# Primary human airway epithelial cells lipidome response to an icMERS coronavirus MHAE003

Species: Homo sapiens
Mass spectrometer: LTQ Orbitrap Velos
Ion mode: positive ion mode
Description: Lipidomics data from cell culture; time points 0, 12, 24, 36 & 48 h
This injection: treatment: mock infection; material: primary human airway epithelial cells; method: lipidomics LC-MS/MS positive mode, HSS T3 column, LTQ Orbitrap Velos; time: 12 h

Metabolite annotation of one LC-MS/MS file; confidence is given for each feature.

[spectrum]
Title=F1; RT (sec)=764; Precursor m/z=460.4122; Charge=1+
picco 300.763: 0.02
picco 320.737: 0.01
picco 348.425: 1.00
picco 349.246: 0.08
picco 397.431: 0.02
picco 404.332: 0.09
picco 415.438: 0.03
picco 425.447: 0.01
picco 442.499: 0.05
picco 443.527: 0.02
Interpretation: No confident match or formula.

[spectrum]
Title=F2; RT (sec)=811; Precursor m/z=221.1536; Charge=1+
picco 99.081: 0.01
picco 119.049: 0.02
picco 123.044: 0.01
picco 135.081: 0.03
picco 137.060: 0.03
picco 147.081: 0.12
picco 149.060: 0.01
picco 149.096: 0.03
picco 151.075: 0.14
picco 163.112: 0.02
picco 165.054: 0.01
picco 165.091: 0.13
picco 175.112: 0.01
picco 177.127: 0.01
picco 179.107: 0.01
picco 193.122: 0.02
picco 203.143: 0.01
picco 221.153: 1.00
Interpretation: Likely formula C14H20O2 ([M+H]+, ion C14H21O2+).
Fragment ions: 99.081 C6H11O+ | 119.049 C8H7O+ | 123.044 C7H7O2+ | 135.081 C9H11O+ | 137.060 C8H9O2+ | 147.081 C10H11O+ | 149.060 C9H9O2+ | 149.096 C10H13O+ | 151.075 C9H11O2+ | 163.112 C11H15O+ | 165.091 C10H13O2+ | 175.112 C12H15O+ | 177.127 C12H17O+ | 179.107 C11H15O2+ | 193.122 C12H17O2+ | 203.143 C14H19O+ | 221.153 C14H21O2+ (precursor)

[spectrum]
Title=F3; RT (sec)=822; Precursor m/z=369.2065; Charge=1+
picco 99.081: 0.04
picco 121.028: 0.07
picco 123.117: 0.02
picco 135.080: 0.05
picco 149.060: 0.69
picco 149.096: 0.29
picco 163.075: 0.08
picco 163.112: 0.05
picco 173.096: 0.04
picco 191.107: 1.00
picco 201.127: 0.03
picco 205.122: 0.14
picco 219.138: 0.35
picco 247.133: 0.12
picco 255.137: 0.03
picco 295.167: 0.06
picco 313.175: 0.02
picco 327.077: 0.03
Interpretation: Likely formula C23H28O4 ([M+H]+, ion C23H29O4+). Likely class: Organooxygen compounds.
Fragment ions: 121.028 C7H5O2+ | 135.080 C9H11O+ | 149.060 C9H9O2+ | 149.096 C10H13O+ | 163.075 C10H11O2+ | 163.112 C11H15O+ | 173.096 C12H13O+ | 191.107 C12H15O2+ | 205.122 C13H17O2+ | 219.138 C14H19O2+ | 247.133 C15H19O3+ | 295.167 C20H23O2+

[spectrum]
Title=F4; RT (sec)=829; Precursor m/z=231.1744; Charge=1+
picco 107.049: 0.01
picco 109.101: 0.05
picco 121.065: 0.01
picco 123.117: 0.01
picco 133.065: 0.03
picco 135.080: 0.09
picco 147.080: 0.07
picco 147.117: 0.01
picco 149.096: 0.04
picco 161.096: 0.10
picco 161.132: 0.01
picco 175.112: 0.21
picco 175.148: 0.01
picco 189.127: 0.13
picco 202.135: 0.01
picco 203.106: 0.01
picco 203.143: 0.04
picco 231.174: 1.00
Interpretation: Ion formula C16H23O+; adduct and structure open.
Fragment ions: 107.049 C7H7O+ | 109.101 C8H13+ | 133.065 C9H9O+ | 135.080 C9H11O+ | 147.080 C10H11O+ | 149.096 C10H13O+ | 161.096 C11H13O+ | 161.132 C12H17+ | 175.112 C12H15O+ | 175.148 C13H19+ | 189.127 C13H17O+ | 203.143 C14H19O+ | 231.174 C16H23O+ (precursor)

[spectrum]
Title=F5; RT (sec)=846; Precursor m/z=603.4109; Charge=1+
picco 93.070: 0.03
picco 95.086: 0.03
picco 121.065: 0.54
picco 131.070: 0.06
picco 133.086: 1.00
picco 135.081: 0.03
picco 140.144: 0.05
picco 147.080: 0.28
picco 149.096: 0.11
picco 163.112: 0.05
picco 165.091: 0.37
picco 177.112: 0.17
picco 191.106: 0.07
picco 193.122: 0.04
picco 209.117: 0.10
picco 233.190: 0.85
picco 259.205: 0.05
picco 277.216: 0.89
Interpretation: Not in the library, but it fragments like Nonoxynol-9 (CCCCCCCCCc1ccc(OCCOCCOCCOCCOCCOCCOCCOCCOCCO)cc1) offset by -14.0157 = -CH2. 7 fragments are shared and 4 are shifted. That gives C32H58O10 ([M+H]+). Likely change: one CH2 fewer (demethylated form or lower homolog). The scaffold is a hypothesis.
Fragment ions: 121.065 C8H9O+ | 133.086 C6H13O3+ | 147.080 C10H11O+ | 165.091 C10H13O2+ | 177.112 C8H17O4+ | 209.117 C12H17O3+ | 233.190 C16H25O+ | 277.216 C18H29O2+

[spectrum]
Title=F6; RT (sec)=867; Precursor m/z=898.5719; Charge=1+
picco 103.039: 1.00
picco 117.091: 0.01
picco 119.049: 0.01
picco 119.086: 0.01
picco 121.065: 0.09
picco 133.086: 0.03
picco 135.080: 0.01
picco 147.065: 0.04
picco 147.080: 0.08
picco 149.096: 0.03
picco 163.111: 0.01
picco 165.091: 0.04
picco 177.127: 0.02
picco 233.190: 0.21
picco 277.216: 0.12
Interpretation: Likely formula C44H80O17 ([M+NH4]+, ion C44H84NO17+).
Fragment ions: 103.039 C4H7O3+ | 121.065 C8H9O+ | 147.065 C6H11O4+ | 147.080 C10H11O+ | 233.190 C16H25O+ | 277.216 C18H29O2+
Ranked candidates for C44H80O17 [M+NH4]+: CCCCCCCCc1ccc(OCCOCCOCCOCCOCCOCCOCCOCCOCCOCCOCCOCCOCCOCCOCC(=O)O)cc1 (0.26) | CC(C)(C)CC(C)(C)c1ccc(OCCOCCOCCOCCOCCOCCOCCOCCOCCOCCOCCOCCOCCOCCOCC(=O)O)cc1 (in silico) (0.09) | other (0.65)

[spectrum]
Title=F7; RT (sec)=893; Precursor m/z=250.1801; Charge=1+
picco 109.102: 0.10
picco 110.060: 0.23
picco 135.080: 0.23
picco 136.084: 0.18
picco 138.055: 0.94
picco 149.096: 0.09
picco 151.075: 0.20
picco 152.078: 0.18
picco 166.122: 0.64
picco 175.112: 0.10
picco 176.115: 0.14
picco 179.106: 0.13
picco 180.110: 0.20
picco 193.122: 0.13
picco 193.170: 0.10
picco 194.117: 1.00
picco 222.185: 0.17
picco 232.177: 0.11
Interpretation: Likely formula C15H23NO2 ([M+H]+, ion C15H24NO2+).
Fragment ions: 109.102 C8H13+ | 110.060 C6H8NO+ | 135.080 C9H11O+ | 138.055 C7H8NO2+ | 149.096 C10H13O+ | 151.075 C9H11O2+ | 166.122 C10H16NO+ | 175.112 C12H15O+ | 179.106 C11H15O2+ | 193.122 C12H17O2+ | 194.117 C11H16NO2+ | 222.185 C14H24NO+

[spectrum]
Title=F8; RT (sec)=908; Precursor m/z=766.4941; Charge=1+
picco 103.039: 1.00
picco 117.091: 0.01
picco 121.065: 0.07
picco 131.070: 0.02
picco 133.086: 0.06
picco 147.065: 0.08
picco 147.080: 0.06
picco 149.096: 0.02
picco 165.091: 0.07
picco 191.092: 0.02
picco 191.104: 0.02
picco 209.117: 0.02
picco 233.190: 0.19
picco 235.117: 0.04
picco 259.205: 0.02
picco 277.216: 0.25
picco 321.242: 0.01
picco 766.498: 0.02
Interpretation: Likely formula C38H68O14 ([M+NH4]+, ion C38H72NO14+).
Fragment ions: 103.039 C4H7O3+ | 121.065 C8H9O+ | 133.086 C6H13O3+ | 147.065 C6H11O4+ | 147.080 C10H11O+ | 165.091 C10H13O2+ | 233.190 C16H25O+ | 277.216 C18H29O2+ | 766.498 C38H72NO14+ (precursor)
Ranked candidates for C38H68O14 [M+NH4]+: CCCCCCCCc1ccc(OCCOCCOCCOCCOCCOCCOCCOCCOCCOCCOCCOCC(=O)O)cc1 (0.20) | CC(C)(C)CC(C)(C)c1ccc(OCCOCCOCCOCCOCCOCCOCCOCCOCCOCCOCCOCC(=O)O)cc1 (in silico) (0.13) | other (0.67)

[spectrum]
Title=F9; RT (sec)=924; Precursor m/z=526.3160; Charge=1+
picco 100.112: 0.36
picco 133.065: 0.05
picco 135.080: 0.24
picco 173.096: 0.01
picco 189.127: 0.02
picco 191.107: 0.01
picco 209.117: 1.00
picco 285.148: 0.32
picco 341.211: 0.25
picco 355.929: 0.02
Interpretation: Ion formula C31H44NO6+; adduct and structure open. Likely class: Benzene and substituted derivatives.
Fragment ions: 133.065 C9H9O+ | 135.080 C9H11O+ | 209.117 C12H17O3+ | 285.148 C18H21O3+ | 341.211 C22H29O3+

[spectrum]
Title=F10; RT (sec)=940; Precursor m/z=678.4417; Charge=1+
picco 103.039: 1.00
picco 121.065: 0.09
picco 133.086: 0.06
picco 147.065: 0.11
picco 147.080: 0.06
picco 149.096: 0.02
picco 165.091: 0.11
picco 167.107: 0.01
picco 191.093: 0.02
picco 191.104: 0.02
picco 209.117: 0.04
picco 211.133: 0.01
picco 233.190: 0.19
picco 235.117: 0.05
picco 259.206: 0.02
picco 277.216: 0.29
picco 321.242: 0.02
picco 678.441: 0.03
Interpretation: Likely formula C34H60O12 ([M+NH4]+, ion C34H64NO12+).
Fragment ions: 103.039 C4H7O3+ | 121.065 C8H9O+ | 133.086 C6H13O3+ | 147.065 C6H11O4+ | 147.080 C10H11O+ | 165.091 C10H13O2+ | 233.190 C16H25O+ | 235.117 C10H19O6+ | 277.216 C18H29O2+ | 678.441 C34H64NO12+ (precursor)
Ranked candidates for C34H60O12 [M+NH4]+: CC(C)(C)CC(C)(C)c1ccc(OCCOCCOCCOCCOCCOCCOCCOCCOCCOCC(=O)O)cc1 (in silico) (0.14) | CCCCCCCCc1ccc(OCCOCCOCCOCCOCCOCCOCCOCCOCCOCC(=O)O)cc1 (0.14) | other (0.72)

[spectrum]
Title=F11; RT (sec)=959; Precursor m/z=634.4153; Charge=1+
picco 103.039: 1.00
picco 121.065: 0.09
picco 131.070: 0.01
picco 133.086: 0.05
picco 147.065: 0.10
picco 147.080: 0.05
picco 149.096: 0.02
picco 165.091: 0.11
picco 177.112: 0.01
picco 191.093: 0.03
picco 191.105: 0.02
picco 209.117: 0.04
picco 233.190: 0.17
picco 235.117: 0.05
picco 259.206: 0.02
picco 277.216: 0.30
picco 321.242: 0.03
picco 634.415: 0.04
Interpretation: Likely formula C32H56O11 ([M+NH4]+, ion C32H60NO11+).
Fragment ions: 103.039 C4H7O3+ | 121.065 C8H9O+ | 133.086 C6H13O3+ | 147.065 C6H11O4+ | 147.080 C10H11O+ | 165.091 C10H13O2+ | 209.117 C12H17O3+ | 233.190 C16H25O+ | 235.117 C10H19O6+ | 277.216 C18H29O2+ | 634.415 C32H60NO11+ (precursor)
Ranked candidates for C32H56O11 [M+NH4]+: CC(C)(C)CC(C)(C)c1ccc(OCCOCCOCCOCCOCCOCCOCCOCCOCC(=O)O)cc1 (in silico) (0.16) | CCCCCCCCc1ccc(OCCOCCOCCOCCOCCOCCOCCOCCOCC(=O)O)cc1 (0.07) | CCCCCCCCc1ccccc1OCCOCCOCCOCCOCCOCCOCCOCCOCC(=O)O (0.04) | other (0.73)

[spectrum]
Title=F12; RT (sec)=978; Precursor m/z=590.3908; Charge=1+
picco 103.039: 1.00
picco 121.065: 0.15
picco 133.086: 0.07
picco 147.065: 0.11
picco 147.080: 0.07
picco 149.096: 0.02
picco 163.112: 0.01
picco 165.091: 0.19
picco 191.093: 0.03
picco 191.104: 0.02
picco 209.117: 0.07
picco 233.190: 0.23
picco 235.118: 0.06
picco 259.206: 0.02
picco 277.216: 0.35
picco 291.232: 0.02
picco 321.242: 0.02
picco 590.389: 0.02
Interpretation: Likely formula C30H52O10 ([M+NH4]+, ion C30H56NO10+). Likely class: Benzene and substituted derivatives.
Fragment ions: 103.039 C4H7O3+ | 121.065 C8H9O+ | 133.086 C6H13O3+ | 147.065 C6H11O4+ | 147.080 C10H11O+ | 165.091 C10H13O2+ | 209.117 C12H17O3+ | 233.190 C16H25O+ | 235.118 C10H19O6+ | 277.216 C18H29O2+ | 590.389 C30H56NO10+ (precursor)
Ranked candidates for C30H52O10 [M+NH4]+: CC(C)(C)CC(C)(C)c1ccc(OCCOCCOCCOCCOCCOCCOCCOCC(=O)O)cc1 (in silico) (0.20) | CCCCCCCCc1ccc(OCCOCCOCCOCCOCCOCCOCCOCC(=O)O)cc1 (0.08) | other (0.72)

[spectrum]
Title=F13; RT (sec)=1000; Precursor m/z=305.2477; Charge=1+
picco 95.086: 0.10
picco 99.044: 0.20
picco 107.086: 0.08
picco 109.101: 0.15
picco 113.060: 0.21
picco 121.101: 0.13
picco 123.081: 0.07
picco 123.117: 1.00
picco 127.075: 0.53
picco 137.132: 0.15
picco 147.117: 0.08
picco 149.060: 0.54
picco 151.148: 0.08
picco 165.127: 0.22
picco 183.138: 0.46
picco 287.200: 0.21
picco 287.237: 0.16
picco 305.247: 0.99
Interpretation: Tentative composition C20H33O2+.
Fragment ions: 95.086 C7H11+ | 99.044 C5H7O2+ | 107.086 C8H11+ | 109.101 C8H13+ | 113.060 C6H9O2+ | 121.101 C9H13+ | 123.081 C8H11O+ | 123.117 C9H15+ | 127.075 C7H11O2+ | 137.132 C10H17+ | 147.117 C11H15+ | 149.060 C9H9O2+ | 151.148 C11H19+ | 165.127 C11H17O+ | 183.138 C11H19O2+ | 287.237 C20H31O+ | 305.247 C20H33O2+ (precursor)

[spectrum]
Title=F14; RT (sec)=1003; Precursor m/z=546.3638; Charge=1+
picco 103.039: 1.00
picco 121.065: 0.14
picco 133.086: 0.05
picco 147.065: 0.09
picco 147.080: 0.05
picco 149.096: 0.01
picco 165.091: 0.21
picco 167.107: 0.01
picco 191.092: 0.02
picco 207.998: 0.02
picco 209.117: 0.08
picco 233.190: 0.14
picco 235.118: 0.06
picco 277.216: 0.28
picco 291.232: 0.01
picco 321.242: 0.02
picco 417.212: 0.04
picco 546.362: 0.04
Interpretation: Likely formula C28H48O9 ([M+NH4]+, ion C28H52NO9+). Likely class: Benzene and substituted derivatives.
Fragment ions: 103.039 C4H7O3+ | 121.065 C8H9O+ | 133.086 C6H13O3+ | 147.065 C6H11O4+ | 147.080 C10H11O+ | 165.091 C10H13O2+ | 209.117 C12H17O3+ | 233.190 C16H25O+ | 235.118 C10H19O6+ | 277.216 C18H29O2+ | 546.362 C28H52NO9+ (precursor)
Ranked candidates for C28H48O9 [M+NH4]+: CC(C)(C)CC(C)(C)c1ccc(OCCOCCOCCOCCOCCOCCOCC(=O)O)cc1 (in silico) (0.21) | other (0.79)

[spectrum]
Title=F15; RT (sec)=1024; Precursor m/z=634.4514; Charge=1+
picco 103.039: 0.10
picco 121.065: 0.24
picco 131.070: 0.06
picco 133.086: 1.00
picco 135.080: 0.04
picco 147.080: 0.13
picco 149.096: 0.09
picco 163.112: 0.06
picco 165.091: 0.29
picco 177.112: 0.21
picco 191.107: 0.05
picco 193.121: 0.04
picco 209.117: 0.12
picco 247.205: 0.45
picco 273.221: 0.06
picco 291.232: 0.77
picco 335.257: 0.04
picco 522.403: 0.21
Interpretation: Ion formula C33H64NO10+; adduct and structure open.
Fragment ions: 103.039 C4H7O3+ | 121.065 C8H9O+ | 131.070 C6H11O3+ | 133.086 C6H13O3+ | 135.080 C9H11O+ | 147.080 C10H11O+ | 149.096 C10H13O+ | 163.112 C11H15O+ | 165.091 C10H13O2+ | 177.112 C8H17O4+ | 191.107 C12H15O2+ | 193.121 C12H17O2+ | 209.117 C12H17O3+ | 247.205 C17H27O+ | 273.221 C19H29O+ | 291.232 C19H31O2+ | 335.257 C21H35O3+ | 522.403 C27H56NO8+

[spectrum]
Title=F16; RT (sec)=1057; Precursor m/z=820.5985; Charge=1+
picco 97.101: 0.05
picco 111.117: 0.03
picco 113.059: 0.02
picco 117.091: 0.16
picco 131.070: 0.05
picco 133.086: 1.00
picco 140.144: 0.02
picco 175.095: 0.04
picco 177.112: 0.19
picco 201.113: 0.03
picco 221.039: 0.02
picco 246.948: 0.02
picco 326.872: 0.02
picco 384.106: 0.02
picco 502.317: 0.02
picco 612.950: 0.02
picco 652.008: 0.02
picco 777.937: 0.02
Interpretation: Likely formula C40H82O15 ([M+NH4]+, ion C40H86NO15+). Likely class: Organooxygen compounds.
Fragment ions: 97.101 C7H13+ | 117.091 C6H13O2+ | 131.070 C6H11O3+ | 133.086 C6H13O3+ | 177.112 C8H17O4+
Ranked candidates for C40H82O15 [M+NH4]+: CCCCCCCCCCCCOCCOCCOCCOCCOCCOCCOCCOCCOCCOCCOCCOCCOCCOCCO (0.45) | other (0.55)

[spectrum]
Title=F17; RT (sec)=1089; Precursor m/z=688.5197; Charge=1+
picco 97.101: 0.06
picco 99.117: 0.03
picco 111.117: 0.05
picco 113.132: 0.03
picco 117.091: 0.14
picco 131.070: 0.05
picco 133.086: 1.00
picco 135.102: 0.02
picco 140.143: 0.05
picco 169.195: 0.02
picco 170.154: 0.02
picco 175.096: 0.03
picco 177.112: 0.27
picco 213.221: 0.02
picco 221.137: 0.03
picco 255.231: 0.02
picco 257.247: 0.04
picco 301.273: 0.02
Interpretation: Ion formula C34H74NO12+; adduct and structure open. Likely class: Organooxygen compounds.
Fragment ions: 97.101 C7H13+ | 111.117 C8H15+ | 117.091 C6H13O2+ | 131.070 C6H11O3+ | 133.086 C6H13O3+ | 177.112 C8H17O4+

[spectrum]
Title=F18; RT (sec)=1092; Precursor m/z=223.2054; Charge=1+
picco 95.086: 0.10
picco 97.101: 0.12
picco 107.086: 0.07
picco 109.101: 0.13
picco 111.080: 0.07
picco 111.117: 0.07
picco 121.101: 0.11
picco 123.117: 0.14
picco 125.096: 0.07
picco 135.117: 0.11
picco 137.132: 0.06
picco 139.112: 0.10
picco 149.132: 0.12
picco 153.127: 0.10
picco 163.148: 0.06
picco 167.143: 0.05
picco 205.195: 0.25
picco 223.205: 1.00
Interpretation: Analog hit: FA 14:1 | [M+H-H2O]+ | delta +14.0157 | +CH2. (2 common, 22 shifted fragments) That gives C15H27O+. Likely change: one more CH2 (methylated form or homolog). The link is tentative.
Fragment ions: 95.086 C7H11+ | 97.101 C7H13+ | 107.086 C8H11+ | 109.101 C8H13+ | 111.080 C7H11O+ | 111.117 C8H15+ | 121.101 C9H13+ | 123.117 C9H15+ | 125.096 C8H13O+ | 135.117 C10H15+ | 137.132 C10H17+ | 139.112 C9H15O+ | 149.132 C11H17+ | 153.127 C10H17O+ | 163.148 C12H19+ | 167.143 C11H19O+ | 205.195 C15H25+ | 223.205 C15H27O+ (precursor)

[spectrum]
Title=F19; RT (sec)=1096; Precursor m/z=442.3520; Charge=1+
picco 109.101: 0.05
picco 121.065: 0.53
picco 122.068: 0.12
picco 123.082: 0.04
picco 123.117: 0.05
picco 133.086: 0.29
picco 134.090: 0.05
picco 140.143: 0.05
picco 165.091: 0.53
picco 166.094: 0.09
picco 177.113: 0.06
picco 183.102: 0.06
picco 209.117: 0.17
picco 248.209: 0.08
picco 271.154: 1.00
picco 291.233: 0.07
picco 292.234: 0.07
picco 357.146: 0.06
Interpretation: Likely formula C25H44O5 ([M+NH4]+, ion C25H48NO5+).
Fragment ions: 109.101 C8H13+ | 121.065 C8H9O+ | 123.082 C8H11O+ | 123.117 C9H15+ | 165.091 C10H13O2+ | 183.102 C10H15O3+ | 209.117 C12H17O3+ | 271.154 C14H23O5+

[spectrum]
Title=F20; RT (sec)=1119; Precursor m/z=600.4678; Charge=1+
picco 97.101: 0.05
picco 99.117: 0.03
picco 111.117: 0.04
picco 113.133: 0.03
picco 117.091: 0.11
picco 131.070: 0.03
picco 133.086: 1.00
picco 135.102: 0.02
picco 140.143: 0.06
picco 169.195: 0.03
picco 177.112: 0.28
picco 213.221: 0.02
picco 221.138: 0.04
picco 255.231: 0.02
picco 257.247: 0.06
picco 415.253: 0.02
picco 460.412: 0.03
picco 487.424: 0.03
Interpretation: Ion formula C30H66NO10+; adduct and structure open.
Fragment ions: 97.101 C7H13+ | 117.091 C6H13O2+ | 133.086 C6H13O3+ | 177.112 C8H17O4+ | 221.138 C10H21O5+ | 257.247 C16H33O2+
